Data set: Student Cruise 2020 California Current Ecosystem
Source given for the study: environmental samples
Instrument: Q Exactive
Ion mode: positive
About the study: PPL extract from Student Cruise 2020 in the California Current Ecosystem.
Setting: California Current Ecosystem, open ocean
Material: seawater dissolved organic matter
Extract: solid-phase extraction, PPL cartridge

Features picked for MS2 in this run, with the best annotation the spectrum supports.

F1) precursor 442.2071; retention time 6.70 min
347.1490|100 <C19H23O6+ loss of C2H9NO3>; 375.1436|99; 407.1702|99 <C21H27O8+ loss of H2O + NH3>; 393.1548|91 <C20H25O8+ loss of CH7NO>; 329.1385|79 <C19H21O5+>; 315.1231|69 <C18H19O5+>; 301.1436|66 <C18H21O4+>; 389.1562|64; 379.1772|60 <C20H27O7+ loss of CH5NO2>; 287.1282|59; 333.1332|53; 269.1175|52; 425.1854|52; 241.1227|50 <C16H17O2+>; 273.1126|50; 357.1333|48; 361.1647|48 <C20H25O6+ loss of CH7NO3>; 365.1614|48 <C19H25O7+ loss of C2H7NO2>; 305.1384|43; 297.1123|43 <C18H17O4+>; 259.1331|41 <C16H19O3+>; 227.1074|41 <C15H15O2+>; 283.1331|39 <C18H19O3+>; 319.1178|38; 343.1538|37; 215.1069|37 <C14H15O2+>; 347.1120|37; 319.1546|37 <C18H23O5+>; 213.0923|36 <C14H13O2+>; 361.1277|35; 229.1227|35 <C15H17O2+>; 255.1022|35; 257.1176|35; 245.1178|34 <C15H17O3+>; 301.1074|33; 199.1123|33 <C14H15O+>
What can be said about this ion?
Likely formula C21H28O9 ([M+NH4]+, ion C21H32NO9+).

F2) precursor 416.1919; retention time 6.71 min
367.1392|100 <C18H23O8+ loss of CH7NO>; 321.1335|92 <C17H21O6+ loss of C2H9NO3>; 349.1283|89 <C18H21O7+ loss of CH9NO2>; 289.1075|76 <C16H17O5+>; 381.1541|69; 261.1123|59; 307.1180|57 <C16H19O6+>; 303.1230|55 <C17H19O5+>; 339.1443|52 <C17H23O7+ loss of C2H7NO2>; 243.1021|51; 275.1282|50 <C16H19O4+>; 335.1125|44; 247.0964|43; 215.1068|42 <C14H15O2+>; 303.1591|41; 335.1492|41 <C18H23O6+ loss of CH7NO3>; 219.1020|40 <C13H15O3+>; 353.1593|40; 293.1387|40 <C16H21O5+>; 271.0973|39 <C16H15O4+>; 229.0863|39; 349.1657|38; 93.0704|38 <C7H9+>; 279.1232|37 <C15H19O5+>; 363.1427|37; 381.1922|36; 201.0912|36 <C13H13O2+>; 317.1021|35 <C17H17O6+ loss of C2H13NO3>; 233.1170|34; 125.0963|34 <C8H13O+>; 331.1179|33 <C18H19O6+ loss of CH11NO3>; 363.1810|33; 173.0965|33 <C12H13O+>; 289.1433|32; 321.1703|32 <C18H25O5+ loss of CH5NO4>; 109.0653|32 <C7H9O+>
What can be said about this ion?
Likely formula C19H26O9 ([M+NH4]+, ion C19H30NO9+).

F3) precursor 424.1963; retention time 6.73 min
389.1597|100 <C21H25O7+ loss of H2O + NH3>; 407.1680|82; 329.1389|65 <C19H21O5+ loss of C2H9NO3>; 343.1539|56; 375.1442|51 <C20H23O7+ loss of CH7NO>; 361.1649|47 <C20H25O6+ loss of CH5NO2>; 357.1339|46 <C20H21O6+ loss of CH9NO2>; 283.1334|42 <C18H19O3+>; 347.1495|40 <C19H23O6+ loss of C2H7NO2>; 389.1982|39; 311.1281|38 <C19H19O4+>; 371.1484|38; 241.1227|35 <C16H17O2+>; 371.1868|35; 343.1917|31; 269.1179|30; 255.1382|30 <C17H19O2+>; 301.1439|30 <C18H21O4+>; 406.2234|29; 315.1228|28 <C18H19O5+>; 287.1286|27 <C17H19O4+>; 315.1595|27 <C19H23O4+>; 297.1488|26 <C19H21O3+>; 392.1754|24; 109.0651|24 <C7H9O+>; 325.1436|22 <C20H21O4+ loss of CH9NO4>; 269.1497|22; 173.0957|21 <C12H13O+>; 311.1647|21 <C20H23O3+>; 171.1167|21 <C13H15+>; 227.1073|20 <C15H15O2+>; 329.1761|20 <C20H25O4+ loss of CH5NO4>; 161.0958|20 <C11H13O+>; 297.1132|20 <C18H17O4+>; 407.2100|19; 225.1285|19 <C16H17O+>
Best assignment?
Likely formula C21H26O8 ([M+NH4]+, ion C21H30NO8+).

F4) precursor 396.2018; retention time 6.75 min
361.1648|100 <C20H25O6+ loss of H2O + NH3>; 379.1764|86 <C20H27O7+ loss of NH3>; 315.1594|58 <C19H23O4+ loss of CH7NO3>; 333.1701|57 <C19H25O5+ loss of CH5NO2>; 301.1437|54 <C18H21O4+ loss of C2H9NO3>; 343.1542|51 <C20H23O5+ loss of 2 H2O + NH3>; 379.1371|41; 255.1382|36 <C17H19O2+>; 329.1390|36 <C19H21O5+ loss of CH9NO2>; 283.1331|32 <C18H19O3+>; 347.1500|31 <C19H23O6+ loss of CH7NO>; 319.1546|30 <C18H23O5+ loss of C2H7NO2>; 361.1269|28; 333.1331|28; 297.1490|27 <C19H21O3+ loss of CH9NO4>; 273.1478|26; 241.1227|24; 269.1528|24; 319.1173|23; 301.1073|23 <C17H17O5+ loss of C3H13NO2>; 364.1339|23; 287.1281|23 <C17H19O4+>; 347.1119|22; 287.1642|22 <C18H23O3+>; 227.1073|21; 229.1228|21 <C15H17O2+>; 273.1146|20; 259.1322|20; 107.0861|19 <C8H11+>; 199.1120|19 <C14H15O+>; 269.1174|19 <C17H17O3+>; 329.1017|18; 161.0964|18 <C11H13O+>; 215.1075|18 <C14H15O2+>; 231.1380|17 <C15H19O2+>; 157.1011|17 <C12H13+>
What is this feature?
Likely formula C20H26O7 ([M+NH4]+, ion C20H30NO7+).

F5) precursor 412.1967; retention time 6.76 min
258.1852|100 <C17H24NO+>; 270.1852|42; 394.2742|33; 110.0968|26; 288.1957|11; 189.0910|11 <C12H13O2+>; 137.0962|10 <C9H13O+>; 377.1591|8; 257.1770|7; 93.0704|6 <C7H9+>; 317.1384|6; 395.1707|5 <C20H27O8+ loss of NH3>; 363.1438|5; 163.0754|5 <C10H11O2+>; 345.1334|4 <C19H21O6+ loss of CH9NO2>; 161.0960|4 <C11H13O+>; 248.2010|4 <C16H26NO+>; 331.1539|4; 349.1645|4; 376.2632|4; 149.0962|4; 359.1480|4; 299.1280|3; 246.1851|3; 215.1067|3; 271.1331|3; 112.1123|3; 271.1691|3; 229.1228|3; 257.1173|3; 303.1228|3; 173.0963|2; 188.9096|2; 289.1438|2; 211.1124|2; 243.1378|2
Annotation?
Ion formula C20H30NO8+; adduct and structure open.

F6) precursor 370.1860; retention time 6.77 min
264.1232|100 <C14H18NO4+>; 338.1603|99 <C17H24NO6+ loss of CH4O>; 335.1493|69 <C18H23O6+ loss of H2O + NH3>; 353.1599|53 <C18H25O7+ loss of NH3>; 275.1281|49 <C16H19O4+ loss of C2H9NO3>; 321.1337|44 <C17H21O6+ loss of CH7NO>; 306.1339|44 <C16H20NO5+ loss of C2H8O2>; 352.2378|44; 307.1545|41 <C17H23O5+ loss of CH5NO2>; 303.1234|33 <C17H19O5+ loss of CH9NO2>; 289.1440|30 <C17H21O4+ loss of CH7NO3>; 229.1226|30 <C15H17O2+>; 215.1071|28; 257.1176|26 <C16H17O3+>; 296.1497|26 <C15H22NO5+ loss of C3H6O2>; 293.1386|26 <C16H21O5+ loss of C2H7NO2>; 335.1859|24; 247.1329|24 <C15H19O3+>; 317.1384|24; 310.1655|21 <C16H24NO5+ loss of C2H4O2>; 232.0968|20; 317.1752|19; 261.1137|19 <C15H17O4+>; 243.1020|19 <C15H15O3+>; 233.1171|17 <C14H17O3+>; 236.1282|17 <C13H18NO3+>; 274.1091|17 <C15H16NO4+ loss of C3H12O3>; 187.1121|16 <C13H15O+>; 352.7398|16; 245.1784|16 <C16H23NO+•>; 201.0917|15 <C13H13O2+>; 370.1826|15; 321.0970|14; 219.1019|14 <C13H15O3+>; 275.0927|14 <C15H15O5+ loss of C3H13NO2>; 173.0964|14 <C12H13O+>
Annotation?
Ion formula C18H28NO7+; adduct and structure open.

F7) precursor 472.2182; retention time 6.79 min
405.1549|100 <C21H25O8+ loss of CH9NO2>; 423.1691|70; 437.1824|57 <C22H29O9+ loss of H2O + NH3>; 377.1604|54 <C20H25O7+ loss of C2H9NO3>; 345.1339|50 <C19H21O6+>; 359.1498|42 <C20H23O6+>; 299.1285|41; 327.1231|37 <C19H19O5+>; 317.1393|37; 285.1128|32; 257.1178|32 <C16H17O3+>; 303.1234|32; 387.1444|30 <C21H23O7+ loss of CH11NO3>; 419.1654|29; 391.1796|28; 391.1350|27; 363.1445|26 <C19H23O7+>; 331.1547|25 <C19H23O5+>; 373.1280|25; 313.1076|25; 177.0914|24 <C11H13O2+>; 341.1388|23 <C20H21O5+>; 271.1324|23; 313.1439|22 <C19H21O4+>; 219.1006|22; 245.1168|22; 231.1016|22 <C14H15O3+>; 331.1175|21; 317.1024|21; 109.0653|21 <C7H9O+>; 239.1091|21; 205.0860|21 <C12H13O3+>; 243.1024|21 <C15H15O3+>; 409.1946|20; 271.0983|20; 349.1283|20
What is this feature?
Ion formula C22H34NO10+; adduct and structure open.

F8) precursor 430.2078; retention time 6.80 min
363.1440|100 <C19H23O7+ loss of CH9NO2>; 381.1552|97 <C19H25O8+ loss of CH7NO>; 303.1234|93 <C17H19O5+>; 395.1716|91 <C20H27O8+ loss of H2O + NH3>; 317.1389|84 <C18H21O5+>; 335.1495|82 <C18H23O6+ loss of C2H9NO3>; 257.1173|62; 275.1284|60; 243.1018|58; 285.1127|56 <C17H17O4+>; 321.1337|55 <C17H21O6+>; 345.1335|54 <C19H21O6+ loss of CH11NO3>; 303.1595|52 <C18H23O4+>; 289.1080|51; 331.1179|50 <C18H19O6+ loss of C2H13NO3>; 215.1071|50 <C14H15O2+>; 377.1587|49; 289.1440|49 <C17H21O4+>; 335.1124|47; 349.1652|47 <C19H25O6+ loss of CH7NO3>; 261.1129|46; 353.1615|46 <C18H25O7+ loss of C2H7NO2>; 367.1774|43 <C19H27O7+ loss of CH5NO2>; 412.2852|42; 271.1332|41 <C17H19O3+>; 233.1180|41 <C14H17O3+>; 229.1225|41 <C15H17O2+>; 271.0973|40; 349.1284|40 <C18H21O7+ loss of C2H11NO2>; 201.0914|40 <C13H13O2+>; 247.0969|39; 219.1022|39 <C13H15O3+>; 381.1165|39; 293.1389|38 <C16H21O5+>; 363.1818|37; 275.0919|37
Best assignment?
Likely formula C20H28O9 ([M+NH4]+, ion C20H32NO9+).

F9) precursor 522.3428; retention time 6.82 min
522.3443|100 <C29H48NO7+ (precursor)>; 110.0969|59 <C7H12N+>; 434.3269|25 <C26H44NO4+ loss of C3H4O3>; 504.3334|22 <C29H46NO6+ loss of H2O>; 239.0843|12; 416.3170|10 <C26H42NO3+>; 95.0497|6 <C6H7O+>; 93.0705|6 <C7H9+>; 486.3232|6 <C29H44NO5+ loss of 2 H2O>; 135.0445|6 <C8H7O2+>; 107.0861|6 <C8H11+>; 109.0653|5 <C7H9O+>; 105.0705|5 <C8H9+>; 81.0706|5 <C6H9+>; 91.0548|5 <C7H7+>; 211.0902|5; 153.0554|5 <C8H9O3+>; 487.1933|4; 119.0858|4 <C9H11+>; 83.0498|4 <C5H7O+>; 505.2137|4; 459.2034|3; 177.0554|3 <C10H9O3+>; 157.1017|3 <C12H13+>; 133.1016|3 <C10H13+>; 441.1925|3; 455.1727|3; 121.0652|3 <C8H9O+>; 173.0970|3 <C12H13O+>; 95.0863|3 <C7H11+>; 79.0550|3 <C6H7+>; 161.0970|3 <C11H13O+>; 81.0343|3 <C5H5O+>; 111.0445|3 <C6H7O2+>; 469.1789|3; 147.1173|3 <C11H15+>
Which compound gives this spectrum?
Ion formula C29H48NO7+; adduct and structure open.

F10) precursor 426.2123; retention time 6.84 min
391.1758|100 <C21H27O7+ loss of H2O + NH3>; 331.1547|58 <C19H23O5+ loss of C2H9NO3>; 359.1500|53 <C20H23O6+ loss of CH9NO2>; 409.1922|48; 377.1609|48 <C20H25O7+ loss of CH7NO>; 345.1706|44 <C20H25O5+ loss of CH7NO3>; 313.1439|44 <C19H21O4+>; 373.1652|44 <C21H25O6+ loss of 2 H2O + NH3>; 285.1493|34 <C18H21O3+>; 271.1335|32; 363.1812|32 <C20H27O6+ loss of CH5NO2>; 303.1597|31 <C18H23O4+>; 299.1285|30 <C18H19O4+>; 331.1178|29 <C18H19O6+ loss of C3H13NO2>; 377.1220|29; 243.1381|28 <C16H19O2+>; 409.1470|27; 349.1284|26 <C18H21O7+ loss of C3H11NO>; 349.1658|25 <C19H25O6+ loss of C2H7NO2>; 317.1391|25 <C18H21O5+>; 327.1599|24 <C20H23O4+ loss of CH9NO4>; 341.1390|24 <C20H21O5+ loss of CH11NO3>; 267.1386|23 <C18H19O2+>; 229.1221|22; 257.1176|22; 303.1236|21; 243.1022|21; 363.1432|21; 391.1368|21; 345.1331|20; 173.0961|20 <C12H13O+>; 253.1233|20; 257.1541|20 <C17H21O2+>; 299.1647|20 <C19H23O3+>; 225.1275|19 <C16H17O+>; 211.1121|19 <C15H15O+>
What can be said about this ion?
Likely formula C21H28O8 ([M+NH4]+, ion C21H32NO8+).

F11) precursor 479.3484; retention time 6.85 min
447.3221|100 <C26H43N2O4+ loss of CH4O>; 429.3115|33 <C26H41N2O3+ loss of CH6O2>; 479.3491|18 <C27H47N2O5+ (precursor)>; 184.1335|17 <C10H18NO2+>; 170.1178|7 <C9H16NO2+>; 210.1494|7 <C12H20NO2+>; 93.0704|6 <C7H9+>; 105.0705|6 <C8H9+>; 107.0860|6 <C8H11+>; 133.1016|6 <C10H13+>; 161.1327|6 <C12H17+>; 95.0861|5 <C7H11+>; 119.0860|5 <C9H11+>; 150.1278|5 <C10H16N+>; 138.0916|4 <C8H12NO+>; 121.1016|4; 81.0707|4; 161.0963|4; 203.1432|4; 149.0962|3; 82.0658|3; 110.0970|3; 159.1169|3; 124.1123|3; 109.0653|3; 80.0501|3; 131.0858|2; 178.1227|2; 135.0807|2; 147.0803|2; 79.0549|2; 185.1326|2; 145.1012|2; 208.1350|2; 121.0653|2; 143.0856|2
What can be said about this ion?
Likely formula C27H46N2O5 ([M+H]+, ion C27H47N2O5+).

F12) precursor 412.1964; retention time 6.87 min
258.1854|100 <C17H24NO+>; 394.2745|97; 257.1773|53; 110.0969|43; 377.1597|37 <C20H25O7+ loss of H2O + NH3>; 363.1435|28; 317.1388|27 <C18H21O5+ loss of C2H9NO3>; 395.1700|26; 270.1854|23 <C18H24NO+>; 345.1336|22 <C19H21O6+ loss of CH9NO2>; 189.0911|21 <C12H13O2+>; 331.1543|20 <C19H23O5+ loss of CH7NO3>; 299.1281|19 <C18H19O4+>; 349.1652|19 <C19H25O6+ loss of CH5NO2>; 271.1332|17 <C17H19O3+>; 93.0705|16 <C7H9+>; 359.1485|16; 335.1495|15 <C18H23O6+ loss of C2H7NO2>; 257.1183|15; 229.1230|14 <C15H17O2+>; 289.1436|13 <C17H21O4+>; 303.1230|12 <C17H19O5+>; 285.1125|12 <C17H17O4+>; 243.1382|12 <C16H19O2+>; 215.1069|12 <C14H15O2+>; 377.1982|11; 303.1593|11 <C18H23O4+>; 275.1280|11 <C16H19O4+>; 335.1124|11; 299.1645|11 <C19H23O3+>; 239.1076|10; 285.1488|10 <C18H21O3+>; 211.1123|10 <C15H15O+>; 157.1012|10 <C12H13+>; 161.0960|9 <C11H13O+>; 187.1114|9 <C13H15O+>
Annotation?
Ion formula C20H30NO8+; adduct and structure open.

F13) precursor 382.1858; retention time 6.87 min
365.1596|100 <C19H25O7+ loss of NH3>; 347.1489|91; 347.1864|82; 319.1546|65 <C18H23O5+ loss of CH5NO2>; 287.1283|64 <C17H19O4+ loss of C2H9NO3>; 333.1339|58 <C18H21O6+ loss of CH7NO>; 365.1975|53; 301.1437|51 <C18H21O4+ loss of CH7NO3>; 329.1753|49; 305.1387|46 <C17H21O5+ loss of C2H7NO2>; 315.1231|40 <C18H19O5+ loss of CH9NO2>; 199.1119|38 <C14H15O+>; 259.1335|37 <C16H19O3+>; 329.1387|36 <C19H21O5+ loss of 2 H2O + NH3>; 301.1804|36; 269.1176|34 <C17H17O3+>; 241.1228|34 <C16H17O2+>; 227.1069|32; 245.1174|32 <C15H17O3+>; 382.1876|31 <C19H28NO7+ (precursor)>; 350.1632|29; 273.1488|28 <C17H21O3+>; 171.1171|27 <C13H15+>; 255.1386|26 <C17H19O2+>; 157.1014|25 <C12H13+>; 269.1538|24 <C18H21O2+>; 217.1222|24 <C14H17O2+>; 283.1695|24; 119.0857|24 <C9H11+>; 315.1594|24; 243.1382|24 <C16H19O2+>; 145.1014|23 <C11H13+>; 159.1168|23 <C12H15+>; 213.0918|23; 255.1021|23 <C16H15O3+>; 273.1126|22 <C16H17O4+>
Which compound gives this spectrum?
Likely formula C19H24O7 ([M+NH4]+, ion C19H28NO7+).

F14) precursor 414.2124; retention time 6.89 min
379.1761|100 <C20H27O7+ loss of H2O + NH3>; 319.1549|78 <C18H23O5+ loss of C2H9NO3>; 347.1498|76 <C19H23O6+ loss of CH9NO2>; 301.1439|76 <C18H21O4+>; 365.1607|71 <C19H25O7+ loss of CH7NO>; 333.1701|62 <C19H25O5+ loss of CH7NO3>; 361.1653|61 <C20H25O6+ loss of 2 H2O + NH3>; 319.1180|55 <C17H19O6+ loss of C3H13NO2>; 365.1226|55; 273.1491|50 <C17H21O3+>; 287.1286|48 <C17H19O4+>; 351.1809|48 <C19H27O6+ loss of CH5NO2>; 259.1335|47; 273.1130|44; 241.1227|43; 329.1389|43 <C19H21O5+ loss of CH11NO3>; 337.1281|41; 305.1025|40; 259.0975|40; 347.1123|39; 305.1387|38 <C17H21O5+>; 397.1935|38; 337.1657|37 <C18H25O6+ loss of C2H7NO2>; 379.1373|37; 231.1019|37; 351.1433|36; 291.1234|36; 227.1074|34 <C15H15O2+>; 333.1333|33; 245.1178|33; 315.1599|32 <C19H23O4+ loss of CH9NO4>; 397.1397|32; 269.1181|31 <C17H17O3+>; 217.0865|31 <C13H13O3+>; 283.1333|30 <C18H19O3+>; 203.1069|30 <C13H15O2+>
What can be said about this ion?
Likely formula C20H28O8 ([M+NH4]+, ion C20H32NO8+).

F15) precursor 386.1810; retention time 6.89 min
337.1285|100 <C17H21O7+ loss of CH7NO>; 291.1232|83 <C16H19O5+ loss of C2H9NO3>; 351.1440|75 <C18H23O7+ loss of H2O + NH3>; 319.1181|60 <C17H19O6+ loss of CH9NO2>; 231.1018|59; 309.1337|51 <C16H21O6+ loss of C2H7NO2>; 369.1530|49; 277.1078|49 <C15H17O5+>; 259.0971|47 <C15H15O4+>; 245.1175|47 <C15H17O3+>; 323.1495|47 <C17H23O6+ loss of CH5NO2>; 351.1809|44; 273.1130|43 <C16H17O4+>; 263.1284|41 <C15H19O4+>; 319.1547|39; 203.1071|38 <C13H15O2+>; 305.1025|37 <C16H17O6+ loss of C2H11NO2>; 333.1704|37; 217.1221|37; 249.1125|36 <C14H17O4+>; 337.1653|36; 273.1489|35 <C17H21O3+>; 305.1755|31; 213.0914|30; 305.1391|29 <C17H21O5+ loss of CH7NO3>; 217.0870|29; 119.0860|29 <C9H11+>; 189.0911|28 <C12H13O2+>; 291.1591|27 <C17H23O4+ loss of CH5NO4>; 187.1120|27 <C13H15O+>; 173.0962|25 <C12H13O+>; 301.1438|25; 185.0962|24 <C13H13O+>; 231.1374|24; 145.1015|24 <C11H13+>; 259.1333|23 <C16H19O3+>
What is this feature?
Likely formula C18H24O8 ([M+NH4]+, ion C18H28NO8+).

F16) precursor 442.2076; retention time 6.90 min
393.1552|100 <C20H25O8+ loss of CH7NO>; 375.1440|90 <C20H23O7+ loss of CH9NO2>; 407.1681|86; 347.1494|85 <C19H23O6+ loss of C2H9NO3>; 315.1231|62 <C18H19O5+>; 329.1386|61 <C19H21O5+>; 287.1281|55; 361.1647|51 <C20H25O6+ loss of CH7NO3>; 301.1436|49 <C18H21O4+>; 333.1335|47 <C18H21O6+>; 365.1596|47 <C19H25O7+ loss of C2H7NO2>; 425.1851|47; 379.1753|45 <C20H27O7+ loss of CH5NO2>; 357.1329|45; 389.1558|42; 241.1228|42 <C16H17O2+>; 273.1158|42; 269.1176|41; 255.1021|39; 259.0967|37; 245.1169|36; 319.1544|35 <C18H23O5+>; 297.1126|35 <C18H17O4+>; 283.1331|34 <C18H19O3+>; 227.1079|33 <C15H15O2+>; 305.1388|32 <C17H21O5+>; 301.1076|32; 361.1271|32; 259.1317|31; 213.0917|30 <C14H13O2+>; 215.1072|30 <C14H15O2+>; 231.1019|30 <C14H15O3+>; 315.1591|29; 329.1753|29 <C20H25O4+>; 311.1279|29 <C19H19O4+>; 173.0960|29 <C12H13O+>
Annotation?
Likely formula C21H28O9 ([M+NH4]+, ion C21H32NO9+).

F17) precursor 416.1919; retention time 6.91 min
367.1389|100 <C18H23O8+ loss of CH7NO>; 321.1334|88 <C17H21O6+ loss of C2H9NO3>; 349.1281|82; 381.1544|74; 261.1126|66; 289.1074|65 <C16H17O5+>; 307.1178|63 <C16H19O6+>; 339.1440|52 <C17H23O7+ loss of C2H7NO2>; 243.1018|50; 303.1230|49 <C17H19O5+>; 247.0964|48; 303.1591|44; 275.1281|43 <C16H19O4+>; 229.0865|42; 271.0971|42 <C16H15O4+>; 201.0913|41 <C13H13O2+>; 353.1601|41 <C18H25O7+ loss of CH5NO2>; 349.1655|40; 233.1171|40 <C14H17O3+>; 219.1018|40 <C13H15O3+>; 135.0809|38 <C9H11O+>; 279.1230|38 <C15H19O5+>; 293.1388|38 <C16H21O5+>; 317.1018|37; 215.1070|37 <C14H15O2+>; 321.1697|37 <C18H25O5+ loss of CH5NO4>; 335.1123|36; 381.1923|36; 335.1495|34 <C18H23O6+ loss of CH7NO3>; 363.1830|34; 275.0916|32; 257.0817|31; 317.1386|31 <C18H21O5+ loss of CH9NO4>; 203.1065|31 <C13H15O2+>; 159.0805|31 <C11H11O+>; 163.0755|30 <C10H11O2+>
Identity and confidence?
Likely formula C19H26O9 ([M+NH4]+, ion C19H30NO9+).

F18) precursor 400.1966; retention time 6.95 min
351.1440|100 <C18H23O7+ loss of CH7NO>; 365.1595|100; 305.1384|91; 333.1336|81 <C18H21O6+ loss of CH9NO2>; 287.1281|71 <C17H19O4+>; 245.1174|57; 383.1718|53 <C19H27O8+ loss of NH3>; 291.1229|53 <C16H19O5+>; 273.1127|53 <C16H17O4+>; 259.1332|51 <C16H19O3+>; 319.1543|49 <C18H23O5+ loss of CH7NO3>; 337.1646|47; 323.1493|43 <C17H23O6+ loss of C2H7NO2>; 227.1075|43; 347.1488|40; 231.1017|37; 203.1067|33 <C13H15O2+>; 319.1178|31 <C17H19O6+ loss of C2H11NO2>; 217.1226|31 <C14H17O2+>; 315.1226|31; 263.1282|31 <C15H19O4+>; 277.1435|28 <C16H21O4+>; 213.0918|27 <C14H13O2+>; 255.1020|27 <C16H15O3+>; 199.1121|26 <C14H15O+>; 231.1376|25; 302.2845|24; 259.0967|24; 173.0963|23 <C12H13O+>; 189.0911|23 <C12H13O2+>; 157.1009|23 <C12H13+>; 171.1167|23 <C13H15+>; 323.1121|22; 241.1226|22 <C16H17O2+>; 301.1076|22 <C17H17O5+ loss of C2H13NO3>; 229.1225|22
What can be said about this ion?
Likely formula C19H26O8 ([M+NH4]+, ion C19H30NO8+).
